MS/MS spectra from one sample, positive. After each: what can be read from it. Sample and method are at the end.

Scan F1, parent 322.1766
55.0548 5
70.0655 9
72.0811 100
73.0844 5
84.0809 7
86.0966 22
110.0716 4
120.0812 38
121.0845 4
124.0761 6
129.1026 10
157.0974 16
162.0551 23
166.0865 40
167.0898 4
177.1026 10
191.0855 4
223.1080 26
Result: C16H24N3O4+; most likely C16H23N3O4 as [M+H]+. No structure assigned. tR 121 s.
Structure candidates for C16H23N3O4 [M+H]+, most likely first: Val-Gly-Phe, CC(C)C(N)C(=O)NCC(=O)NC(Cc1ccccc1)C(=O)O: 0.48; none of these: 0.52
Annotated peaks: 223.1080 C11H15N2O3+ (C5H9NO lost); 177.1026 C10H13N2O+; 166.0865 C9H12NO2+; 162.0551 C9H8NO2+; 157.0974 C7H13N2O2+; 129.1026 C6H13N2O+; 124.0761 C7H10NO+; 120.0812 C8H10N+; 86.0966 C5H12N+; 84.0809 C5H10N+; 72.0811 C4H10N+; 70.0655 C4H8N+; 55.0548 C4H7+

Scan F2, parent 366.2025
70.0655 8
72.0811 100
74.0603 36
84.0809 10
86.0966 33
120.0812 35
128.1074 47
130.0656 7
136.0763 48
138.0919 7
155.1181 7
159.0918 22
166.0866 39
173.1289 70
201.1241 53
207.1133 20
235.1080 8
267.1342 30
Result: C18H28N3O5+; most likely C18H27N3O5 as [M+H]+. No structure assigned. tR 125 s.
Structure candidates for C18H27N3O5 [M+H]+, most likely first: Val-Thr-Phe, CC(C)C(N)C(=O)NC(C(=O)NC(Cc1ccccc1)C(=O)O)C(C)O: 0.48; Thr-Val-Phe, CC(C)C(NC(=O)C(N)C(C)O)C(=O)NC(Cc1ccccc1)C(=O)O: 0.04; none of these: 0.48
Annotated peaks: 267.1342 C13H19N2O4+ (C5H9NO lost); 235.1080 C12H15N2O3+; 207.1133 C11H15N2O2+; 201.1241 C9H17N2O3+; 173.1289 C8H17N2O2+; 166.0866 C9H12NO2+; 159.0918 C10H11N2+; 155.1181 C8H15N2O+; 138.0919 C8H12NO+; 136.0763 C8H10NO+; 130.0656 C9H8N+; 128.1074 C7H14NO+; 120.0812 C8H10N+; 86.0966 C5H12N+; 84.0809 C5H10N+; 74.0603 C3H8NO+; 72.0811 C4H10N+; 70.0655 C4H8N+

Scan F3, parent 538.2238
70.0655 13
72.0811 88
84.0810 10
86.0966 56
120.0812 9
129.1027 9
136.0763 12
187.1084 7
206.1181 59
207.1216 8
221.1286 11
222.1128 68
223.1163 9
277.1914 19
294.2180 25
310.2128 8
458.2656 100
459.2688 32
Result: C25H36N3O8S+; most likely C25H35N3O8S as [M+H]+. No structure assigned. tR 126 s.
Annotated peaks: 458.2656 C25H36N3O5+ (SO3 lost); 310.2128 C16H28N3O3+; 294.2180 C16H28N3O2+; 277.1914 C16H25N2O2+; 222.1128 C12H16NO3+; 221.1286 C12H17N2O2+; 206.1181 C12H16NO2+; 187.1084 C8H15N2O3+; 136.0763 C8H10NO+; 129.1027 C6H13N2O+; 120.0812 C8H10N+; 86.0966 C5H12N+; 84.0810 C5H10N+; 72.0811 C4H10N+; 70.0655 C4H8N+

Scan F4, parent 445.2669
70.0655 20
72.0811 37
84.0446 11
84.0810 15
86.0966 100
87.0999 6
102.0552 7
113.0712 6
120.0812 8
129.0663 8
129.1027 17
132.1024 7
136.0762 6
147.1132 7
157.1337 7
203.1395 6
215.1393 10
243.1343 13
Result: C20H37N4O7+; most likely C20H36N4O7 as [M+H]+. No structure assigned. tR 127 s.
Structure candidates for C20H36N4O7 [M+H]+, most likely first: CCC(C)C(NC(=O)C(C)NC(=O)C(CCC(=O)O)NC(=O)C(N)CC(C)C)C(=O)O (in silico): 0.10; none of these: 0.90
Annotated peaks: 243.1343 C11H19N2O4+; 215.1393 C10H19N2O3+; 203.1395 C9H19N2O3+; 157.1337 C8H17N2O+; 147.1132 C6H15N2O2+; 136.0762 C8H10NO+; 132.1024 C6H14NO2+; 129.1027 C6H13N2O+; 129.0663 C5H9N2O2+; 120.0812 C8H10N+; 113.0712 C5H9N2O+; 102.0552 C4H8NO2+; 86.0966 C5H12N+; 84.0810 C5H10N+; 84.0446 C4H6NO+; 72.0811 C4H10N+; 70.0655 C4H8N+

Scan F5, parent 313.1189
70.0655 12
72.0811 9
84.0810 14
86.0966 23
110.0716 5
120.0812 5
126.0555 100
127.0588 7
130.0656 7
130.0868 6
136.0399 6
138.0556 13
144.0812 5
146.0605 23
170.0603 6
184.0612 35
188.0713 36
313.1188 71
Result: C17H17N2O4+; most likely C17H16N2O4 as [M+H]+. No structure assigned. tR 136 s.
Structure candidates for C17H16N2O4 [M+H]+, most likely first: Calipyridone C, Cc1cc(O)cc(=O)n1C(Cc1c[nH]c2ccccc12)C(=O)O: 0.50; 2-(2,6-dihydroxyanilino)-3-(1H-indol-3-yl)propanoic acid, O=C(O)C(Cc1c[nH]c2ccccc12)Nc1c(O)cccc1O: 0.03; none of these: 0.47
Annotated peaks: 313.1188 C17H17N2O4+ (precursor); 188.0713 C11H10NO2+; 184.0612 C8H10NO4+; 170.0603 C11H8NO+; 146.0605 C9H8NO+; 144.0812 C10H10N+; 138.0556 C7H8NO2+; 136.0399 C7H6NO2+; 130.0656 C9H8N+; 126.0555 C6H8NO2+; 120.0812 C8H10N+; 84.0810 C5H10N+; 72.0811 C4H10N+; 70.0655 C4H8N+

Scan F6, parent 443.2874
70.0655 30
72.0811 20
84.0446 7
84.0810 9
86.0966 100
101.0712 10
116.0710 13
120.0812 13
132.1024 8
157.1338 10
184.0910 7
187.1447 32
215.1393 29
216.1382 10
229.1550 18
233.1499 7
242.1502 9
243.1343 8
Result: C21H39N4O6+; most likely C21H38N4O6 as [M+H]+. No structure assigned. tR 141 s.
Annotated peaks: 243.1343 C11H19N2O4+; 242.1502 C11H20N3O3+; 233.1499 C10H21N2O4+; 229.1550 C11H21N2O3+; 216.1382 C14H18NO+; 215.1393 C10H19N2O3+; 187.1447 C9H19N2O2+; 157.1338 C8H17N2O+; 132.1024 C6H14NO2+; 120.0812 C8H10N+; 116.0710 C5H10NO2+; 101.0712 C4H9N2O+; 86.0966 C5H12N+; 84.0810 C5H10N+; 84.0446 C4H6NO+; 72.0811 C4H10N+; 70.0655 C4H8N+

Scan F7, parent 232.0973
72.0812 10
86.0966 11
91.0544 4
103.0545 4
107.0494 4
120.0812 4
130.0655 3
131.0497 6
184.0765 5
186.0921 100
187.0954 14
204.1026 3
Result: Composition C13H14NO3+; not identified further. tR 145 s.
Structure candidates for C13H13NO3 [M+H]+, most likely first: O=C(O)C(Cc1ccccc1)N1CC=CC1=O (in silico): 0.08; 2-(furan-2-ylamino)-3-phenylpropanoic acid, O=C(O)C(Cc1ccccc1)Nc1ccco1: 0.04; none of these: 0.88
Annotated peaks: 186.0921 C12H12NO+ (CH2O2 lost); 184.0765 C12H10NO+ (CH4O2 lost); 131.0497 C9H7O+; 120.0812 C8H10N+

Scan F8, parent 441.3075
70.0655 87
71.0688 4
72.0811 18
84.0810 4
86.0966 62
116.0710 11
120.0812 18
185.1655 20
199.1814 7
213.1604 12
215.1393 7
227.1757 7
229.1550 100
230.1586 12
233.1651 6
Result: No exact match. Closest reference: diprotin A, CCC(C)C(N)C(=O)N1CCCC1C(=O)NC(C(=O)O)C(C)CC ([M+H]+ 342.2387), shifted by +99.0684 (+C5H9NO). Likely C22H40N4O5, observed as [M+H]+. The scaffold is a hypothesis. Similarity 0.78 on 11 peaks. tR 149 s.
Annotated peaks: 229.1550 C11H21N2O3+; 215.1393 C10H19N2O3+; 185.1655 C10H21N2O+; 116.0710 C5H10NO2+; 86.0966 C5H12N+; 84.0810 C5H10N+; 72.0811 C4H10N+; 70.0655 C4H8N+

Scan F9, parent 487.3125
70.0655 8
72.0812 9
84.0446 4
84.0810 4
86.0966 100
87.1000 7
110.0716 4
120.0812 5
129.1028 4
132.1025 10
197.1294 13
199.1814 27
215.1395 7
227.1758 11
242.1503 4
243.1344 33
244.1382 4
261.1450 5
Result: Composition C23H43N4O7+; not identified further. tR 159 s.
Annotated peaks: 261.1450 C11H21N2O5+; 243.1344 C11H19N2O4+; 227.1758 C12H23N2O2+; 215.1395 C10H19N2O3+; 199.1814 C11H23N2O+; 197.1294 C10H17N2O2+; 132.1025 C6H14NO2+; 120.0812 C8H10N+; 86.0966 C5H12N+; 84.0810 C5H10N+; 84.0446 C4H6NO+; 72.0812 C4H10N+; 70.0655 C4H8N+

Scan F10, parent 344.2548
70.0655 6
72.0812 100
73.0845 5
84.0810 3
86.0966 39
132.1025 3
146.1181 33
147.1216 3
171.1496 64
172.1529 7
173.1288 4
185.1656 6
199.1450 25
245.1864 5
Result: C17H34N3O4+; most likely C17H33N3O4 as [M+H]+. No structure assigned. tR 159 s.
Structure candidates for C17H33N3O4 [M+H]+, most likely first: CCC(C)C(NC(=O)C(NC(=O)C(N)C(C)C)C(C)C)C(=O)OC (in silico): 0.10; none of these: 0.90
Annotated peaks: 245.1864 C12H25N2O3+ (C5H9NO lost); 199.1450 C10H19N2O2+; 185.1656 C10H21N2O+; 173.1288 C8H17N2O2+; 171.1496 C9H19N2O+; 146.1181 C7H16NO2+; 86.0966 C5H12N+; 72.0812 C4H10N+; 70.0655 C4H8N+

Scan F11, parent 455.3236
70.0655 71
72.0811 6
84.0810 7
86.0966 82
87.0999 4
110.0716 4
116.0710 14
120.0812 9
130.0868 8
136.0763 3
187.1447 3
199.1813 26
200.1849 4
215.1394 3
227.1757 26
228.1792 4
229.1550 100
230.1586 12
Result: C23H43N4O5+; most likely C23H42N4O5 as [M+H]+. No structure assigned. tR 162 s.
Annotated peaks: 229.1550 C11H21N2O3+; 227.1757 C12H23N2O2+; 199.1813 C11H23N2O+; 130.0868 C6H12NO2+; 120.0812 C8H10N+; 116.0710 C5H10NO2+; 86.0966 C5H12N+; 84.0810 C5H10N+; 72.0811 C4H10N+; 70.0655 C4H8N+

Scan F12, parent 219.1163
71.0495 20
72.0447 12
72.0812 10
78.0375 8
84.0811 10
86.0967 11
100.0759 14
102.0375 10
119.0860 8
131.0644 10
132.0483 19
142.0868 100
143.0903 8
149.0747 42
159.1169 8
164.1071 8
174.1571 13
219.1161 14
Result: C9H19N2O2S+; most likely C9H18N2O2S as [M+H]+. No structure assigned. tR 170 s.
Structure candidates for C9H18N2O2S [M+H]+, most likely first: N-[3-oxo-3-(2-sulfanylethylamino)propyl]butanamide, CCCC(=O)NCCC(=O)NCCS: 0.18; CC(C)C(=O)NCCC(=O)NCCS (in silico): 0.05; none of these: 0.77
Annotated peaks: 219.1161 C9H19N2O2S+ (precursor); 149.0747 C5H13N2OS+ (C4H6O lost); 142.0868 C7H12NO2+ (C2H7NS lost); 132.0483 C5H10NOS+ (C4H9NO lost); 131.0644 C5H11N2S+ (C4H8O2 lost); 119.0860 C9H11+; 102.0375 C4H8NS+; 100.0759 C5H10NO+; 86.0967 C5H12N+; 84.0811 C5H10N+; 78.0375 C2H8NS+; 72.0812 C4H10N+; 72.0447 C3H6NO+; 71.0495 C4H7O+

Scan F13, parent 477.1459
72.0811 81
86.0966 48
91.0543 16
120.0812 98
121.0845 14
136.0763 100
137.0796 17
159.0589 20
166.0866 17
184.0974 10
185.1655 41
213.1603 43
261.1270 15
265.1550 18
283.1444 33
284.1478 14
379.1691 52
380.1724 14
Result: C19H30N2O8PS+; most likely C19H29N2O8PS as [M+H]+. No structure assigned. tR 172 s.
Structure candidates for C19H29N2O8PS [M+H]+, most likely first: CC(C)(COP(=O)(O)O)C(O)C(=O)NCCC(=O)NCCSC(=O)Cc1ccccc1 (in silico): 0.22; none of these: 0.78
Annotated peaks: 379.1691 C19H27N2O4S+ (H3PO4 lost); 283.1444 C17H19N2O2+; 265.1550 C14H21N2O3+; 261.1270 C11H21N2O3S+; 213.1603 C11H21N2O2+; 185.1655 C10H21N2O+; 184.0974 C9H14NO3+; 166.0866 C9H12NO2+; 159.0589 C6H11N2OS+; 136.0763 C8H10NO+; 120.0812 C8H10N+; 91.0543 C7H7+; 86.0966 C5H12N+; 72.0811 C4H10N+

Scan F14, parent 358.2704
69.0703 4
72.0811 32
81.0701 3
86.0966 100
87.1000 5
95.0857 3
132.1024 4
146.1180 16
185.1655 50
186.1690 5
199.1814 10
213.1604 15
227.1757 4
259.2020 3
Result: C18H36N3O4+; most likely C18H35N3O4 as [M+H]+. No structure assigned. tR 172 s.
Annotated peaks: 227.1757 C12H23N2O2+; 213.1604 C11H21N2O2+; 199.1814 C11H23N2O+; 185.1655 C10H21N2O+; 146.1180 C7H16NO2+; 132.1024 C6H14NO2+; 86.0966 C5H12N+; 72.0811 C4H10N+

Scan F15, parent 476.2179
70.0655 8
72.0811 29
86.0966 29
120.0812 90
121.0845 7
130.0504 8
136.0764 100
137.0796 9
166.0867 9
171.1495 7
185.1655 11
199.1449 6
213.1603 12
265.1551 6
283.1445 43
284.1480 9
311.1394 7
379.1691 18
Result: C27H30N3O5+; most likely C27H29N3O5 as [M+H]+. No structure assigned. tR 174 s.
Structure candidates for C27H29N3O5 [M+H]+, most likely first: Phe-Tyr-Phe, NC(Cc1ccccc1)C(=O)NC(Cc1ccc(O)cc1)C(=O)NC(Cc1ccccc1)C(=O)O: 0.47; Phe-Phe-Tyr, NC(Cc1ccccc1)C(=O)NC(Cc1ccccc1)C(=O)NC(Cc1ccc(O)cc1)C(=O)O: 0.10; Tyr-Phe-Phe, NC(Cc1ccc(O)cc1)C(=O)NC(Cc1ccccc1)C(=O)NC(Cc1ccccc1)C(=O)O: 0.09; none of these: 0.34
Annotated peaks: 379.1691 C25H21N3O+•; 311.1394 C18H19N2O3+; 283.1445 C17H19N2O2+; 265.1551 C14H21N2O3+; 213.1603 C11H21N2O2+; 199.1449 C10H19N2O2+; 185.1655 C10H21N2O+; 171.1495 C9H19N2O+; 166.0867 C9H12NO2+; 136.0764 C8H10NO+; 130.0504 C5H8NO3+; 120.0812 C8H10N+; 86.0966 C5H12N+; 72.0811 C4H10N+; 70.0655 C4H8N+

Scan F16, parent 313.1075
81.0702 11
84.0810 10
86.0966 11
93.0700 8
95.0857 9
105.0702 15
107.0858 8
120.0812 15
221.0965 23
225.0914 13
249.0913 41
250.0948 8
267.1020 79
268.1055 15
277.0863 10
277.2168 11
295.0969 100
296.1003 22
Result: Formula only (level 4): ion C18H17O5+; adduct uncertain. tR 174 s.
Annotated peaks: 295.0969 C18H15O4+ (H2O lost); 277.0863 C18H13O3+ (2 H2O lost); 267.1020 C17H15O3+ (CH2O2 lost); 249.0913 C17H13O2+ (CH2O2 + H2O lost); 225.0914 C15H13O2+ (C3H4O3 lost); 221.0965 C16H13O+ (C2H4O4 lost); 107.0858 C8H11+; 105.0702 C8H9+; 95.0857 C7H11+; 93.0700 C7H9+; 81.0702 C6H9+

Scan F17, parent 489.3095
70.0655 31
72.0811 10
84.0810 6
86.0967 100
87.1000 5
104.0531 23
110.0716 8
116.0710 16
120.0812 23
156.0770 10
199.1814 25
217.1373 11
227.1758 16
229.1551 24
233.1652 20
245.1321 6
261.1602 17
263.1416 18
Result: Composition C26H41N4O5+; not identified further. tR 175 s.
Annotated peaks: 263.1416 C17H17N3+•; 261.1602 C15H21N2O2+; 233.1652 C14H21N2O+; 229.1551 C11H21N2O3+; 227.1758 C12H23N2O2+; 199.1814 C11H23N2O+; 156.0770 C6H10N3O2+; 120.0812 C8H10N+; 116.0710 C5H10NO2+; 110.0716 C5H8N3+; 86.0967 C5H12N+; 84.0810 C5H10N+; 72.0811 C4H10N+; 70.0655 C4H8N+

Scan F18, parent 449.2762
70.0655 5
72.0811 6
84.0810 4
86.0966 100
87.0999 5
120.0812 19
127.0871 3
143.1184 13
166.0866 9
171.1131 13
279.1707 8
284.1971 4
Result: C23H37N4O5+; most likely C23H36N4O5 as [M+H]+. No structure assigned. tR 176 s.
Annotated peaks: 284.1971 C14H26N3O3+; 279.1707 C15H23N2O3+; 171.1131 C8H15N2O2+; 166.0866 C9H12NO2+; 143.1184 C7H15N2O+; 120.0812 C8H10N+; 86.0966 C5H12N+; 72.0811 C4H10N+; 70.0655 C4H8N+

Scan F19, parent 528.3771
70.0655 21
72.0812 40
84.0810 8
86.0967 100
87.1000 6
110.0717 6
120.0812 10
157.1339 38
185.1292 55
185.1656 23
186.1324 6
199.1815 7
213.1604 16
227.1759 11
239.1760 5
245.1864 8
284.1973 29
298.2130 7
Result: C26H50N5O6+; most likely C26H49N5O6 as [M+H]+. No structure assigned. tR 176 s.
Annotated peaks: 298.2130 C15H28N3O3+; 284.1973 C14H26N3O3+; 245.1864 C12H25N2O3+; 239.1760 C13H23N2O2+; 227.1759 C12H23N2O2+; 213.1604 C11H21N2O2+; 199.1815 C11H23N2O+; 185.1656 C10H21N2O+; 185.1292 C9H17N2O2+; 157.1339 C8H17N2O+; 120.0812 C8H10N+; 110.0717 C5H8N3+; 86.0967 C5H12N+; 84.0810 C5H10N+; 72.0812 C4H10N+; 70.0655 C4H8N+

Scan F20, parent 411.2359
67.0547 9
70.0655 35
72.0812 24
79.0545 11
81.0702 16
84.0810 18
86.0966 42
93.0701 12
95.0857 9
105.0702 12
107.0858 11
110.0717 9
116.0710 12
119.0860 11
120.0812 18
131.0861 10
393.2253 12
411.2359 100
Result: Level 4: C18H30N6O5 | [M+H]+. tR 177 s.
Annotated peaks: 411.2359 C18H31N6O5+ (precursor); 393.2253 C18H29N6O4+ (H2O lost); 131.0861 C10H11+; 120.0812 C8H10N+; 119.0860 C9H11+; 116.0710 C5H10NO2+; 110.0717 C5H8N3+; 107.0858 C8H11+; 105.0702 C8H9+; 95.0857 C7H11+; 93.0701 C7H9+; 86.0966 C5H12N+; 84.0810 C5H10N+; 81.0702 C6H9+; 79.0545 C6H7+; 72.0812 C4H10N+; 70.0655 C4H8N+; 67.0547 C5H7+

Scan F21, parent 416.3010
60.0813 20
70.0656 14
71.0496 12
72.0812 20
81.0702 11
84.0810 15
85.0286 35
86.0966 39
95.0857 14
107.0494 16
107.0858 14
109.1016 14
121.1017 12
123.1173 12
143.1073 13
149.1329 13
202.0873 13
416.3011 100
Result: CAR 15:1;O2, C22H41NO6, [M+H]+; acylcarnitine by its class-specific fragments. tR 178 s.
Annotated peaks: 416.3011 C22H42NO6+ (precursor); 202.0873 C12H12NO2+; 149.1329 C11H17+; 143.1073 C8H15O2+; 123.1173 C9H15+; 121.1017 C9H13+; 109.1016 C8H13+; 107.0858 C8H11+; 107.0494 C7H7O+; 95.0857 C7H11+; 86.0966 C5H12N+; 85.0286 C4H5O2+; 84.0810 C5H10N+; 81.0702 C6H9+; 72.0812 C4H10N+; 71.0496 C4H7O+; 70.0656 C4H8N+; 60.0813 C3H10N+

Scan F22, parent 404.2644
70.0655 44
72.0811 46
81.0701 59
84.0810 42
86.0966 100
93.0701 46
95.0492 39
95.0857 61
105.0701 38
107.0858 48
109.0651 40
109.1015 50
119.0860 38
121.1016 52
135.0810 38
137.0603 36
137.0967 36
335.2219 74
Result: Composition C20H38NO7+; not identified further. tR 184 s.
Annotated peaks: 137.0967 C9H13O+; 137.0603 C8H9O2+; 135.0810 C9H11O+; 121.1016 C9H13+; 119.0860 C9H11+; 109.1015 C8H13+; 109.0651 C7H9O+; 107.0858 C8H11+; 105.0701 C8H9+; 95.0857 C7H11+; 95.0492 C6H7O+; 93.0701 C7H9+; 81.0701 C6H9+

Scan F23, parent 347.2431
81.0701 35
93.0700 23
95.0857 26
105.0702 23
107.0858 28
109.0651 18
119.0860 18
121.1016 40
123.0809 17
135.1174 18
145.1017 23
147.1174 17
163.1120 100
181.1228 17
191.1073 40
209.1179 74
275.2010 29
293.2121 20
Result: C18H35O6+; most likely C18H34O6 as [M+H]+. No structure assigned. tR 186 s.
Annotated peaks: 293.2121 C18H29O3+ (3 H2O lost); 275.2010 C18H27O2+ (H8O4 lost); 181.1228 C11H17O2+; 163.1120 C11H15O+; 147.1174 C11H15+; 145.1017 C11H13+; 135.1174 C10H15+; 123.0809 C8H11O+; 121.1016 C9H13+; 119.0860 C9H11+; 109.0651 C7H9O+; 107.0858 C8H11+; 105.0702 C8H9+; 95.0857 C7H11+; 93.0700 C7H9+; 81.0701 C6H9+

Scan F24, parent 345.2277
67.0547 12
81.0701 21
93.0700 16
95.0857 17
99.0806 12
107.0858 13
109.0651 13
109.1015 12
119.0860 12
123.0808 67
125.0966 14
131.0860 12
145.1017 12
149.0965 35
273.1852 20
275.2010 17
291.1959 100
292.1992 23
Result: C18H33O6+; most likely C18H32O6 as [M+H]+. No structure assigned. tR 187 s.
Structure candidates for C18H32O6 [M+H]+, most likely first: delta14-10-PhytoF, CCC(O)C=CC1OC(C(O)CCCCCCCC(=O)O)CC1O: 0.07; FA 18:2+4O, CCC(O)C1CC(O)C(C=CC(O)CCCCCCCC(=O)O)O1: 0.06; delta10-13-PhytoF, CCC1OC(C(O)C=CC(O)CCCCCCCC(=O)O)CC1O: 0.04; delta14-9-PhytoF, CCC(O)C=CC(O)C1CC(O)C(CCCCCCCC(=O)O)O1: 0.04; none of these: 0.79
Annotated peaks: 291.1959 C18H27O3+ (3 H2O lost); 273.1852 C18H25O2+ (H8O4 lost); 149.0965 C10H13O+; 145.1017 C11H13+; 131.0860 C10H11+; 125.0966 C8H13O+; 123.0808 C8H11O+; 119.0860 C9H11+; 109.1015 C8H13+; 109.0651 C7H9O+; 107.0858 C8H11+; 99.0806 C6H11O+; 95.0857 C7H11+; 93.0700 C7H9+; 81.0701 C6H9+; 67.0547 C5H7+

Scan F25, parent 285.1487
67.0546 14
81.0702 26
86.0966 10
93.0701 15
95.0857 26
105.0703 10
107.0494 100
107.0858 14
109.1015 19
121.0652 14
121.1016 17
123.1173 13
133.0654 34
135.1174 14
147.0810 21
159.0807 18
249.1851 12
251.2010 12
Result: Formula only (level 4): ion C18H21O3+; adduct uncertain. tR 189 s.
Annotated peaks: 159.0807 C11H11O+; 147.0810 C10H11O+; 135.1174 C10H15+; 133.0654 C9H9O+; 123.1173 C9H15+; 121.1016 C9H13+; 121.0652 C8H9O+; 109.1015 C8H13+; 107.0858 C8H11+; 107.0494 C7H7O+; 105.0703 C8H9+; 95.0857 C7H11+; 93.0701 C7H9+; 81.0702 C6H9+; 67.0546 C5H7+

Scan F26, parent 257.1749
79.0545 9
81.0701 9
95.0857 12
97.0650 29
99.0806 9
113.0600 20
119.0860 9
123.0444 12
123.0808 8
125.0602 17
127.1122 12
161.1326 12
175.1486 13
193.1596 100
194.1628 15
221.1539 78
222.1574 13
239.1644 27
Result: Composition C14H25O4+; not identified further. tR 191 s.
Annotated peaks: 239.1644 C14H23O3+ (H2O lost); 221.1539 C14H21O2+ (2 H2O lost); 193.1596 C13H21O+ (CH2O2 + H2O lost); 175.1486 C13H19+ (CH6O4 lost); 161.1326 C12H17+ (C2H8O4 lost); 127.1122 C8H15O+; 125.0602 C7H9O2+; 123.0808 C8H11O+; 123.0444 C7H7O2+; 119.0860 C9H11+; 113.0600 C6H9O2+; 99.0806 C6H11O+; 97.0650 C6H9O+; 95.0857 C7H11+; 81.0701 C6H9+; 79.0545 C6H7+

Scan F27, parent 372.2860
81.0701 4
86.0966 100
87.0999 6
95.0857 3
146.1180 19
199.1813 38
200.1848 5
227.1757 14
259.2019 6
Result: C19H38N3O4+; most likely C19H37N3O4 as [M+H]+. No structure assigned. tR 191 s.
Annotated peaks: 259.2019 C13H27N2O3+; 227.1757 C12H23N2O2+; 199.1813 C11H23N2O+; 146.1180 C7H16NO2+; 86.0966 C5H12N+

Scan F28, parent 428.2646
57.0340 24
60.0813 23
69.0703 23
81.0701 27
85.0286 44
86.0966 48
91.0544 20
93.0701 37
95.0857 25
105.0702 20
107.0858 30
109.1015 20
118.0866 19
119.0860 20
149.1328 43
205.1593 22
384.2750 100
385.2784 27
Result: Composition C22H38NO7+; not identified further. tR 191 s.
Annotated peaks: 384.2750 C21H38NO5+ (CO2 lost); 205.1593 C14H21O+; 149.1328 C11H17+; 119.0860 C9H11+; 109.1015 C8H13+; 107.0858 C8H11+; 105.0702 C8H9+; 95.0857 C7H11+; 93.0701 C7H9+; 91.0544 C7H7+; 85.0286 C4H5O2+; 81.0701 C6H9+; 69.0703 C5H9+; 57.0340 C3H5O+

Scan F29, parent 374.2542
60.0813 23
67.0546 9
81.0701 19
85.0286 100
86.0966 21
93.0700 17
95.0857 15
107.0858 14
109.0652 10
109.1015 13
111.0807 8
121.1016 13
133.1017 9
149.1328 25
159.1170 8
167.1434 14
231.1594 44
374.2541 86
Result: [M+H]+ of CAR 12:1;O2, C19H35NO6 (rule-based lipid annotation). tR 194 s.
Annotated peaks: 374.2541 C19H36NO6+ (precursor); 231.1594 C12H23O4+; 167.1434 C11H19O+; 159.1170 C12H15+; 149.1328 C11H17+; 133.1017 C10H13+; 121.1016 C9H13+; 111.0807 C7H11O+; 109.1015 C8H13+; 109.0652 C7H9O+; 107.0858 C8H11+; 95.0857 C7H11+; 93.0700 C7H9+; 86.0966 C5H12N+; 85.0286 C4H5O2+; 81.0701 C6H9+; 67.0546 C5H7+; 60.0813 C3H10N+

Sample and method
Organism: Mus musculus
MS platform: Q-Exactive
Preparation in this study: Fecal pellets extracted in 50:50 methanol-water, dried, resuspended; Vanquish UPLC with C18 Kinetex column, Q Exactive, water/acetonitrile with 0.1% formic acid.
Sample: material: feces
Data set: assorted dataset
Tags: hypoxia atherosclerosis sleep apnea
